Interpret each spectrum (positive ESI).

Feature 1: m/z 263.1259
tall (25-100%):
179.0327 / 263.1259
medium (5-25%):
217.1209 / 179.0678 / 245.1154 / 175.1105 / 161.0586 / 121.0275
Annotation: Ion formula C15H19O4+; adduct and structure open. Eluted at 7.1 min.

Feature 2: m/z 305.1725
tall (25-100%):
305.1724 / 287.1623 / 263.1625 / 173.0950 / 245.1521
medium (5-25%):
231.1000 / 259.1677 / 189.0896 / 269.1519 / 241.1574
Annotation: Ion formula C18H25O4+; adduct and structure open. Eluted at 7.1 min.

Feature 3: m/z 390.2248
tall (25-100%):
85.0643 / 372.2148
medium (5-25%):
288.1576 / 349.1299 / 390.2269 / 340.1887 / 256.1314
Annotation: Ion formula C22H32NO5+; adduct and structure open. Eluted at 7.1 min.

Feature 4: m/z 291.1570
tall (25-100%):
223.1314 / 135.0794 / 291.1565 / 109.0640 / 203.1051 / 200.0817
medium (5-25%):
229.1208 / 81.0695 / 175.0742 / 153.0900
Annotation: Ion formula C17H23O4+; adduct and structure open. Eluted at 7.1 min.

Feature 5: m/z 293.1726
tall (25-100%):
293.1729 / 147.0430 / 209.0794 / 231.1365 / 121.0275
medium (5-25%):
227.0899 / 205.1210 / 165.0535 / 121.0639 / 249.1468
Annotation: Ion formula C17H25O4+; adduct and structure open. Eluted at 7.2 min.

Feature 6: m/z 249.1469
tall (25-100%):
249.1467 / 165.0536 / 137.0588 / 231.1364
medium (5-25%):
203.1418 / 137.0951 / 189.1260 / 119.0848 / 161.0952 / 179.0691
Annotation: Ion formula C15H21O3+; adduct and structure open. Eluted at 7.2 min.

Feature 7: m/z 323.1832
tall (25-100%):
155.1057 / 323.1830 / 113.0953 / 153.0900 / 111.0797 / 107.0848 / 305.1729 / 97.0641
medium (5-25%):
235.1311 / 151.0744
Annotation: Ion formula C18H27O5+; adduct and structure open. Eluted at 7.2 min.

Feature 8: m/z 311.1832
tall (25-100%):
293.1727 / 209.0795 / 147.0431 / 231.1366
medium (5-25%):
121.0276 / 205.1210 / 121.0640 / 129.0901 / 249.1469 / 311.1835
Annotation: Ion formula C17H27O5+; adduct and structure open. Eluted at 7.2 min.

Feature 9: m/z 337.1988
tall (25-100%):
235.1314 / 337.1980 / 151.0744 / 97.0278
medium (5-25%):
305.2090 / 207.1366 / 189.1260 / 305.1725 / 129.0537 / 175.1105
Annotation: Ion formula C19H29O5+; adduct and structure open. Eluted at 7.2 min.

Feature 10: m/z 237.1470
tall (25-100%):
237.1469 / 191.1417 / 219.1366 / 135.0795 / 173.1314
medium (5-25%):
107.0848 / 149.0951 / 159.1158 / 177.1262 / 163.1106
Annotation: Level 3: related to the [M+H]+ ion of Terrecyclic Acid, C=C1C(=O)CC2C3CCC(C(=O)O)C12CC3(C)C, with -C (-12.0000 Da). Ion C14H21O3+, neutral C14H20O3. The formula is firmer than the structure. Eluted at 7.2 min.

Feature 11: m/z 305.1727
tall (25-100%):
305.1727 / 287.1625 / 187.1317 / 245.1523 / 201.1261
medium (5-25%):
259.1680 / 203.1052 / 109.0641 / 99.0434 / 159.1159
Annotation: Ion formula C18H25O4+; adduct and structure open. Eluted at 7.2 min.

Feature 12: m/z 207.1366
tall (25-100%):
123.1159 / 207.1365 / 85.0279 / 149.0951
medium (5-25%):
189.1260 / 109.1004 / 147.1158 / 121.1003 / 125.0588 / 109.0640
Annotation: Ion formula C13H19O2+; adduct and structure open. Eluted at 7.2 min.

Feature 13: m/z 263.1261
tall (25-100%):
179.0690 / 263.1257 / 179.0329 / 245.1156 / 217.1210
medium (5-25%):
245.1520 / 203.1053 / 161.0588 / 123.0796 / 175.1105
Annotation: Ion formula C15H19O4+; adduct and structure open. Eluted at 7.2 min.

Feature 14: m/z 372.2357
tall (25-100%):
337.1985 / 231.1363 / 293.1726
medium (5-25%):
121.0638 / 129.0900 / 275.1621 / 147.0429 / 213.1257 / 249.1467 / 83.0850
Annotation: Ion C19H34NO6+, likely [M+NH4]+ of C19H30O6; structure open. Class: Organooxygen compounds. Eluted at 7.2 min.

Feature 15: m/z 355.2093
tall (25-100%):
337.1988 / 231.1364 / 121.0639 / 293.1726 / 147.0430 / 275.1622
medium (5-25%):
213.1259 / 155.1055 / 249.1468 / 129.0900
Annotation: Ion formula C19H31O6+; adduct and structure open. Class: Organooxygen compounds. Eluted at 7.2 min.

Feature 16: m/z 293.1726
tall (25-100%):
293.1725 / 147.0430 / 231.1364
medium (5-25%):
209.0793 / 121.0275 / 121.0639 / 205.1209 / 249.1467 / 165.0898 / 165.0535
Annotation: Ion formula C17H25O4+; adduct and structure open. Eluted at 7.3 min.

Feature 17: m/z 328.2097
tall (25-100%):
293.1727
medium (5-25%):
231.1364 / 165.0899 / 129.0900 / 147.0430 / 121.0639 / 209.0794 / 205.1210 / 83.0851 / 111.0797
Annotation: Ion C17H30NO5+, likely [M+NH4]+ of C17H26O5; structure open. Class: Organooxygen compounds. Eluted at 7.3 min.

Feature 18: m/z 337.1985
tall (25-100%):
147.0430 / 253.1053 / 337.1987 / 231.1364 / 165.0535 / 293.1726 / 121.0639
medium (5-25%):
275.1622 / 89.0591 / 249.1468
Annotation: Best ion formula, uncertain: C19H29O5+. Eluted at 7.3 min.

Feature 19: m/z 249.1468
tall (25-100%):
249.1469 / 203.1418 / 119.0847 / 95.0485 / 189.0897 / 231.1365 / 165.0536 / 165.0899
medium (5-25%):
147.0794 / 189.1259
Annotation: Ion formula C15H21O3+; adduct and structure open. Eluted at 7.3 min.

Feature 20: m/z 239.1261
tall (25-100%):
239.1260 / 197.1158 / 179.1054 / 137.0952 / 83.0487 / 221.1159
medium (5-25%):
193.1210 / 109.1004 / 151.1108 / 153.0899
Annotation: Ion C13H19O4+, likely [M+H]+ of C13H18O4; structure open. Eluted at 7.3 min.

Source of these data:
Source given for the study: environmental samples
Acquired on: Q Exactive
This injection: material: seawater dissolved organic matter; setting: BEAST 2018 mesocosm experiment; extract: PPL solid-phase extraction; bloom: 3
Data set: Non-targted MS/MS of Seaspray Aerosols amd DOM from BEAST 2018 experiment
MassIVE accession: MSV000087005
